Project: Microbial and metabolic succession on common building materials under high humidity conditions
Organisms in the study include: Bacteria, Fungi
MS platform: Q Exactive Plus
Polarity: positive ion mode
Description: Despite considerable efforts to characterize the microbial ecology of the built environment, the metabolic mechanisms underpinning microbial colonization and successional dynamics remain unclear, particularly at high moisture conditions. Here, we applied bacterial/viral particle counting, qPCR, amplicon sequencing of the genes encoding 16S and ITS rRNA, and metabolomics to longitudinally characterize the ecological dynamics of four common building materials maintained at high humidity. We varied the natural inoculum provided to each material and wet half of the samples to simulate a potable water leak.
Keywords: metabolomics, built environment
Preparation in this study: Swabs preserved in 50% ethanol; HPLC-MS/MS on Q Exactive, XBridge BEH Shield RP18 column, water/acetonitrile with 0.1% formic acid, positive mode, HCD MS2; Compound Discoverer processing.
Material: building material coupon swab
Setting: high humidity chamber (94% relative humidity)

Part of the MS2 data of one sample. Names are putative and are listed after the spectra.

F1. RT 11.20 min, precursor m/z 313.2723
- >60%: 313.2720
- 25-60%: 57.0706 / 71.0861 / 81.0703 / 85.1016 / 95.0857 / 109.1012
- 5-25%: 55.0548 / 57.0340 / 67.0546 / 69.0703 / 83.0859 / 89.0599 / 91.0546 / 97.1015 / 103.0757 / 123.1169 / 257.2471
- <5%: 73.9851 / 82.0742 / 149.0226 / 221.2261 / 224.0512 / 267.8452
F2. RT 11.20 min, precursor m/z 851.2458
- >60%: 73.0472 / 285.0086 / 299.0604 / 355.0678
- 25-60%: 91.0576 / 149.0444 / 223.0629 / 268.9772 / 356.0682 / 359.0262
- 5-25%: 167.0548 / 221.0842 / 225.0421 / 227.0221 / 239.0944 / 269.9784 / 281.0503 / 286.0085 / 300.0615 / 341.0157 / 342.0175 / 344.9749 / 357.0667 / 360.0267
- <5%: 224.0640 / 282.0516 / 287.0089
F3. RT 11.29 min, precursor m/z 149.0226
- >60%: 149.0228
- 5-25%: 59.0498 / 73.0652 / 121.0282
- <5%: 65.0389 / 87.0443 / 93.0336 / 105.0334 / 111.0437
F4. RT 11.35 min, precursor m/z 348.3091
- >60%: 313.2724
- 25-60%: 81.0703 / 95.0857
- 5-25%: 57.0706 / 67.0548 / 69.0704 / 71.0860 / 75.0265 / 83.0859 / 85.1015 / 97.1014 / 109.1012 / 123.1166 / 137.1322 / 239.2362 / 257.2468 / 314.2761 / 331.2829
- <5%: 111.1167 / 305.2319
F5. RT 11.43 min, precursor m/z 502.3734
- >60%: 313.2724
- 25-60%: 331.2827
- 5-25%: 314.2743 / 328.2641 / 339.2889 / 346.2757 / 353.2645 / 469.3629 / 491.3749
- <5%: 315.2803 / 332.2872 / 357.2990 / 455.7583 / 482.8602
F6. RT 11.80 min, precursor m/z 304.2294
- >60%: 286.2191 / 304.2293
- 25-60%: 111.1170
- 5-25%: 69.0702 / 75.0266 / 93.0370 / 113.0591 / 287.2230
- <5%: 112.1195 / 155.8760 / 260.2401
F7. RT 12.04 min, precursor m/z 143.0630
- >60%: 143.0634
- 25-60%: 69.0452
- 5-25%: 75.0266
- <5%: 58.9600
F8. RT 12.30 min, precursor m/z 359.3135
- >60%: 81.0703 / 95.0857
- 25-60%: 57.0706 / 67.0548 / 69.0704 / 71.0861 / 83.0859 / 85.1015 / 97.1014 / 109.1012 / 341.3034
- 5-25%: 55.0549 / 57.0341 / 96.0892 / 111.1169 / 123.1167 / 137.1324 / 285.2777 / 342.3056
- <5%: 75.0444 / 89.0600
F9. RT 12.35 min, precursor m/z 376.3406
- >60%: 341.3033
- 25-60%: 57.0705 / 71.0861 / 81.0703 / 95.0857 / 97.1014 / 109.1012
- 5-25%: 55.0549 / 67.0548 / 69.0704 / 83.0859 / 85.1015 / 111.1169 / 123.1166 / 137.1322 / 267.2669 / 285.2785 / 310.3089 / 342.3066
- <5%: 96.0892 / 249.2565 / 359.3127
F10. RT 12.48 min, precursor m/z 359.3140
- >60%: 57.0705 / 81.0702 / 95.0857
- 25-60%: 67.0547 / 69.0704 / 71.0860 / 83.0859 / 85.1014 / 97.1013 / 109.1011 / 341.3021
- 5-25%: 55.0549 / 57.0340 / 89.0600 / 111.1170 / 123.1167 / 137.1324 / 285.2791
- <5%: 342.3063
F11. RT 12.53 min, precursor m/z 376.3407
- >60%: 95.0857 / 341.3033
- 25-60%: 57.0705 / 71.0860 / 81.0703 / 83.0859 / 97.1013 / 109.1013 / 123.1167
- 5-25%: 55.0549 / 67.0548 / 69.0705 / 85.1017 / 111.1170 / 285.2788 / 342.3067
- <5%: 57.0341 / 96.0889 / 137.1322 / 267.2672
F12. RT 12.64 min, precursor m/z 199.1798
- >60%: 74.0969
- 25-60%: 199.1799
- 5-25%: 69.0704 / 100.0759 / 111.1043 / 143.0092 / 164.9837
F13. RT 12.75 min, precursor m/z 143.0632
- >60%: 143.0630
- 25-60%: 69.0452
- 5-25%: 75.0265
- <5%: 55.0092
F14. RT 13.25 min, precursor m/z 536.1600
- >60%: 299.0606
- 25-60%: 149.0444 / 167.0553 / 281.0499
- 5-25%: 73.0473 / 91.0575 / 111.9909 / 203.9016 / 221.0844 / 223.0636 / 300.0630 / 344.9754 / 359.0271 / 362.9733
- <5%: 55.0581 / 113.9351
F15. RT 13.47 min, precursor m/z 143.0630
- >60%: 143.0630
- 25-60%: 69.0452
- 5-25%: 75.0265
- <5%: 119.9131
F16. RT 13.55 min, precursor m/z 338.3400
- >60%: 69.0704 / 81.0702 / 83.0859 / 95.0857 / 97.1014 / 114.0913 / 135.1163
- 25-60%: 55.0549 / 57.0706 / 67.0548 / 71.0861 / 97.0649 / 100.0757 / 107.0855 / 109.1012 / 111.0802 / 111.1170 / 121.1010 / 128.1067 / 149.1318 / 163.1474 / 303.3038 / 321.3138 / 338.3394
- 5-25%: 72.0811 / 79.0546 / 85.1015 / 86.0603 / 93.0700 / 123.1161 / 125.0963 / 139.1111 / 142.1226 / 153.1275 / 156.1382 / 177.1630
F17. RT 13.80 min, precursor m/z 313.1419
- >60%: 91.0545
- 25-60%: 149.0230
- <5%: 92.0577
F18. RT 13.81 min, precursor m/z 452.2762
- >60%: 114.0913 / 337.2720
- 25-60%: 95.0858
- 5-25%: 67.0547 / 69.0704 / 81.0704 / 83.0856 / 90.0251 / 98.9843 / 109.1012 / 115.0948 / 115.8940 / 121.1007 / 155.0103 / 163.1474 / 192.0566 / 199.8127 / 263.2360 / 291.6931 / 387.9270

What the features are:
F1 (313.2723): Composition C19H37O3+; not identified further.
Annotated peaks: 313.2720 C19H37O3+ precursor | 257.2471 C16H33O2+ (C3H4O lost) | 221.2261 C16H29+ (C3H8O3 lost) | 123.1169 C9H15+ | 109.1012 C8H13+ | 103.0757 C5H11O2+ | 97.1015 C7H13+ | 95.0857 C7H11+ | 91.0546 C7H7+ | 85.1016 C6H13+ | 83.0859 C6H11+ | 81.0703 C6H9+ | 71.0861 C5H11+ | 69.0703 C5H9+ | 67.0546 C5H7+ | 57.0706 C4H9+ | 57.0340 C3H5O+ | 55.0548 C4H7+
F2 (851.2458): Not annotated.
F3 (149.0226): Composition C8H5O3+; not identified further.
Annotated peaks: 149.0228 C8H5O3+ precursor | 121.0282 C7H5O2+ (CO lost) | 105.0334 C7H5O+ (CO2 lost) | 93.0336 C6H5O+ (C2O2 lost) | 65.0389 C5H5+ (C3O3 lost)
F4 (348.3091): [M+NH4]+ of C19H38O4. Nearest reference: MG 16:0; the fit is partial. Branching and the place of the chain on the backbone are not determined.
Annotated peaks: 313.2724 C19H37O3+ (H2O + NH3 lost) | 257.2468 C16H33O2+ (C3H9NO2 lost) | 239.2362 C16H31O+ | 137.1322 C10H17+ | 123.1166 C9H15+ | 111.1167 C8H15+ | 109.1012 C8H13+ | 97.1014 C7H13+ | 95.0857 C7H11+ | 85.1015 C6H13+ | 83.0859 C6H11+ | 81.0703 C6H9+ | 71.0860 C5H11+
F5 (502.3734): No confident match or formula.
F6 (304.2294): The ion is best explained as C16H34NO2S+.
Annotated peaks: 304.2293 C16H34NO2S+ precursor | 286.2191 C16H32NOS+ (H2O lost) | 260.2401 C15H34NS+ (CO2 lost) | 113.0591 C6H9O2+ | 111.1170 C8H15+ | 93.0370 C3H9OS+ | 75.0266 C3H7S+ | 69.0702 C5H9+
F7 (143.0630): C6H11N2S+; most likely C6H10N2S as [M+H]+. No structure assigned.
Annotated peaks: 143.0634 C6H11N2S+ precursor | 75.0266 C3H7S+ (C3H4N2 lost) | 69.0452 C3H5N2+ (C3H6S lost)
Structure candidates for C6H10N2S [M+H]+, most likely first: 1-(2-methylsulfanylethyl)imidazole, CSCCn1ccnc1: 0.40 | 3-imidazol-1-ylpropane-1-thiol, SCCCn1ccnc1: 0.14 | 1-imidazol-1-ylpropane-2-thiol, CC(S)Cn1ccnc1: 0.10 | none of these: 0.36
F8 (359.3135): Lipid MG 18:0 (C21H42O4, [M+H]+), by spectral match. Branching and the place of the chain on the backbone are not determined.
Annotated peaks: 341.3034 C21H41O3+ (H2O lost) | 285.2777 C18H37O2+ (C3H6O2 lost) | 137.1324 C10H17+ | 123.1167 C9H15+ | 111.1169 C8H15+ | 109.1012 C8H13+ | 97.1014 C7H13+ | 95.0857 C7H11+ | 85.1015 C6H13+ | 83.0859 C6H11+ | 81.0703 C6H9+ | 75.0444 C3H7O2+ | 71.0861 C5H11+ | 69.0704 C5H9+ | 67.0548 C5H7+ | 57.0706 C4H9+ | 57.0341 C3H5O+ | 55.0549 C4H7+
F9 (376.3406): Tentative: MG 18:0 (C21H42O4, [M+NH4]+). The spectrum gives chain length, not branching or attachment site.
Annotated peaks: 341.3033 C21H41O3+ (H2O + NH3 lost) | 285.2785 C18H37O2+ (C3H9NO2 lost) | 267.2669 C18H35O+ | 249.2565 C18H33+ | 137.1322 C10H17+ | 123.1166 C9H15+ | 111.1169 C8H15+ | 109.1012 C8H13+ | 97.1014 C7H13+ | 95.0857 C7H11+ | 85.1015 C6H13+ | 83.0859 C6H11+ | 81.0703 C6H9+ | 71.0861 C5H11+
F10 (359.3140): [M+H]+ of MG 18:0, C21H42O4; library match, given at the level the spectrum supports. Branching and the place of the chain on the backbone are not determined.
Annotated peaks: 285.2791 C18H37O2+ (C3H6O2 lost) | 137.1324 C10H17+ | 123.1167 C9H15+ | 111.1170 C8H15+ | 109.1011 C8H13+ | 97.1013 C7H13+ | 95.0857 C7H11+ | 85.1014 C6H13+ | 83.0859 C6H11+ | 81.0702 C6H9+ | 71.0860 C5H11+ | 69.0704 C5H9+ | 67.0547 C5H7+ | 57.0705 C4H9+ | 57.0340 C3H5O+ | 55.0549 C4H7+
F11 (376.3407): [M+NH4]+ of C21H42O4. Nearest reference: MG 18:0; the fit is partial. Branching and the place of the chain on the backbone are not determined.
Annotated peaks: 341.3033 C21H41O3+ (H2O + NH3 lost) | 285.2788 C18H37O2+ (C3H9NO2 lost) | 267.2672 C18H35O+ | 137.1322 C10H17+ | 123.1167 C9H15+ | 111.1170 C8H15+ | 109.1013 C8H13+ | 97.1013 C7H13+ | 95.0857 C7H11+ | 85.1017 C6H13+ | 83.0859 C6H11+ | 81.0703 C6H9+ | 71.0860 C5H11+
F12 (199.1798): C11H23N2O+; most likely C11H22N2O as [M+H]+. No structure assigned.
Annotated peaks: 199.1799 C11H23N2O+ precursor | 100.0759 C5H10NO+ (C6H13N lost) | 74.0969 C4H12N+ | 69.0704 C5H9+
Structure candidates for C11H22N2O [M+H]+, most likely first: 3-cyclohexyl-1,1-diethylurea, CCN(CC)C(=O)NC1CCCCC1: 0.20 | none of these: 0.80
F13 (143.0632): C6H11N2S+; most likely C6H10N2S as [M+H]+. No structure assigned.
Annotated peaks: 143.0630 C6H11N2S+ precursor | 75.0265 C3H7S+ (C3H4N2 lost) | 69.0452 C3H5N2+ (C3H6S lost)
Structure candidates for C6H10N2S [M+H]+, most likely first: 3-imidazol-1-ylpropane-1-thiol, SCCCn1ccnc1: 0.25 | 1-imidazol-1-ylpropane-2-thiol, CC(S)Cn1ccnc1: 0.09 | 2-pyrazol-1-ylpropane-2-thiol, CC(C)(S)n1cccn1: 0.06 | none of these: 0.60
F14 (536.1600): No annotation.
F15 (143.0630): C6H11N2S+; most likely C6H10N2S as [M+H]+. No structure assigned.
Annotated peaks: 143.0630 C6H11N2S+ precursor | 75.0265 C3H7S+ (C3H4N2 lost) | 69.0452 C3H5N2+ (C3H6S lost)
Structure candidates for C6H10N2S [M+H]+, most likely first: 3-imidazol-1-ylpropane-1-thiol, SCCCn1ccnc1: 0.24 | 1-imidazol-1-ylpropane-2-thiol, CC(S)Cn1ccnc1: 0.09 | 2-pyrazol-1-ylpropane-2-thiol, CC(C)(S)n1cccn1: 0.06 | none of these: 0.61
F16 (338.3400): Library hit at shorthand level: FA 22:1 amide | C22H43NO | [M+H]+.
Annotated peaks: 338.3394 C22H44NO+ precursor | 321.3138 C22H41O+ (NH3 lost) | 303.3038 C22H39+ (H2O + NH3 lost) | 177.1630 C13H21+ | 163.1474 C12H19+ | 156.1382 C9H18NO+ | 149.1318 C11H17+ | 142.1226 C8H16NO+ | 139.1111 C9H15O+ | 135.1163 C10H15+ | 128.1067 C7H14NO+ | 125.0963 C8H13O+ | 123.1161 C9H15+ | 121.1010 C9H13+ | 114.0913 C6H12NO+ | 111.1170 C8H15+ | 111.0802 C7H11O+ | 109.1012 C8H13+ | 107.0855 C8H11+ | 100.0757 C5H10NO+ | 97.1014 C7H13+ | 97.0649 C6H9O+ | 95.0857 C7H11+ | 93.0700 C7H9+ | 86.0603 C4H8NO+ | 85.1015 C6H13+ | 83.0859 C6H11+ | 81.0702 C6H9+ | 71.0861 C5H11+ | 69.0704 C5H9+ | 67.0548 C5H7+ | 57.0706 C4H9+ | 55.0549 C4H7+
F17 (313.1419): [M+H]+ of C19H20O4: Benzyl butyl phthalate, CCCCOC(=O)c1ccccc1C(=O)OCc1ccccc1, or an isomer much like it.
Annotated peaks: 149.0230 C8H5O3+ | 91.0545 C7H7+
Structure candidates for C19H20O4 [M+H]+, most likely first: Benzyl butyl phthalate, CCCCOC(=O)c1ccccc1C(=O)OCc1ccccc1: 0.48 | none of these: 0.52
F18 (452.2762): Composition C21H43NO7P+; not identified further.
Annotated peaks: 263.2360 C18H31O+ | 163.1474 C12H19+ | 155.0103 C3H8O5P+ | 121.1007 C9H13+ | 109.1012 C8H13+ | 98.9843 H4O4P+ | 95.0858 C7H11+ | 83.0856 C6H11+ | 81.0704 C6H9+ | 69.0704 C5H9+ | 67.0547 C5H7+
